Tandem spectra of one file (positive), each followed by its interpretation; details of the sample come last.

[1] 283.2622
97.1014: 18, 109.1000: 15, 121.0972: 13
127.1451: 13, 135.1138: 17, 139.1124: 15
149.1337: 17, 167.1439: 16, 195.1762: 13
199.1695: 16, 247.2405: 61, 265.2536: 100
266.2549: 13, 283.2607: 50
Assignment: Composition C18H35O2+; not identified further. Estimated probability 1.00. tR 7.8 min.
Possible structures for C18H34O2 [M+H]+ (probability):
  5-tetradecyloxolan-2-one, CCCCCCCCCCCCCCC1CCC(=O)O1, p=0.20
  other, p=0.80

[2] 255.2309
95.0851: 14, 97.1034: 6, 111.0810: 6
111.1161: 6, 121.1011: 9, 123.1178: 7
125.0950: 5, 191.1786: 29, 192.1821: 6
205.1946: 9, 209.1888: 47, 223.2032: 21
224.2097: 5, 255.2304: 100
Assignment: Main product ions: 223.2032 C15H27O+, 209.1888 C14H25O+, 191.1786 C14H23+, 95.0851 C7H11+. Composition C16H31O2+; not identified further. Estimated probability 1.00. tR 7.9 min.

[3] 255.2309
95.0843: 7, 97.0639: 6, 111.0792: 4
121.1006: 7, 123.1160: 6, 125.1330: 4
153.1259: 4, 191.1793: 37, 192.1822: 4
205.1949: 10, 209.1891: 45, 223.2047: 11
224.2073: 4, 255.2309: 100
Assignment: Fragment formulas: 223.2047 C15H27O+, 209.1891 C14H25O+, 191.1793 C14H23+. Composition C16H31O2+; not identified further. Estimated probability 1.00. tR 7.9 min.

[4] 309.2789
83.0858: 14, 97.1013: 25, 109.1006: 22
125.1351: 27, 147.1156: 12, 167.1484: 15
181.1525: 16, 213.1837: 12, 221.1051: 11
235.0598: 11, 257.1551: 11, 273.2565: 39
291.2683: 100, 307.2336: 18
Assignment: Main product ions: 291.2683 C20H35O+, 273.2565 C20H33+. Composition C20H37O2+; not identified further. Estimated probability 1.00. tR 7.9 min.

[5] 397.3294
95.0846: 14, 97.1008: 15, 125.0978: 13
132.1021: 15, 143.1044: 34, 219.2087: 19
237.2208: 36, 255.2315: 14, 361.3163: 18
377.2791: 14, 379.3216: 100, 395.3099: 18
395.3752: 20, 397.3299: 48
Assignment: Assigned ions: 379.3216 C24H43O3+, 237.2208 C16H29O+, 219.2087 C16H27+. Composition C24H45O4+; not identified further. Estimated probability 0.92. tR 8.1 min.

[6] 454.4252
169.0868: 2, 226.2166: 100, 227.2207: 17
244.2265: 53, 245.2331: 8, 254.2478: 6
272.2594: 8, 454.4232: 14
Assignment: Fragment formulas: 272.2594 C16H34NO2+, 254.2478 C16H32NO+, 244.2265 C14H30NO2+, 226.2166 C14H28NO+. C28H56NO3+; most likely C28H55NO3 as [M+H]+. No structure assigned. Likely class: Fatty Acyls. Estimated probability 0.99. tR 9.2 min.
Possible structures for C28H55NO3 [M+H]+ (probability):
  CCCCCCCCCCCCCC(=O)OCCNC(=O)CCCCCCCCCCC (in silico), p=0.16
  N-dodecanoyl-N-(2-hydroxyethyl)tetradecanamide, CCCCCCCCCCCCCC(=O)N(CCO)C(=O)CCCCCCCCCCC, p=0.04
  other, p=0.80

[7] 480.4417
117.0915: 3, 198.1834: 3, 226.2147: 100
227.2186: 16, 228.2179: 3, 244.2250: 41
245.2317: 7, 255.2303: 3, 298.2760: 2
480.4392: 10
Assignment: Fragments: 244.2250 C14H30NO2+, 226.2147 C14H28NO+. Composition C30H58NO3+; not identified further. Estimated probability 0.98. tR 9.3 min.

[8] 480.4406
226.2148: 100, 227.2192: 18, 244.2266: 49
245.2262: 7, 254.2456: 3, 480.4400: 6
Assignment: Main product ions: 244.2266 C14H30NO2+, 226.2148 C14H28NO+. Composition C30H58NO3+; not identified further. Estimated probability 0.98. tR 9.3 min.

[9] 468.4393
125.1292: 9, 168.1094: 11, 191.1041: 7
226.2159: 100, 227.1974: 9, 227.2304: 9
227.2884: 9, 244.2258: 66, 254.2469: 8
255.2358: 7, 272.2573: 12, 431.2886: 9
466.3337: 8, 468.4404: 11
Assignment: Fragments: 272.2573 C16H34NO2+, 254.2469 C16H32NO+, 244.2258 C14H30NO2+, 226.2159 C14H28NO+. Composition C29H58NO3+; not identified further. Estimated probability 0.90. tR 9.4 min.

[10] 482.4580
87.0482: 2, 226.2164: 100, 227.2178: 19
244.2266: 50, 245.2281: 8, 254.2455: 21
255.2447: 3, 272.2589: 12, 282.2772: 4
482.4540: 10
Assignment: Fragments: 282.2772 C18H36NO+, 272.2589 C16H34NO2+, 254.2455 C16H32NO+, 244.2266 C14H30NO2+, 226.2164 C14H28NO+. C30H60NO3+; most likely C30H59NO3 as [M+H]+. No structure assigned. Estimated probability 0.99. tR 9.7 min.
Possible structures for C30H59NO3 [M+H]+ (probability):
  CCCCCCCCCCCCCCCC(=O)OCCNC(=O)CCCCCCCCCCC (in silico), p=0.16
  other, p=0.84

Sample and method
Sample origin: Homo sapiens
Acquired on: maXis
Preparation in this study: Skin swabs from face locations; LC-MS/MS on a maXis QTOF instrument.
Treatment: no cleanser (washout, water only)
Material: facial skin swab
Time: end of washout, week 4
Title: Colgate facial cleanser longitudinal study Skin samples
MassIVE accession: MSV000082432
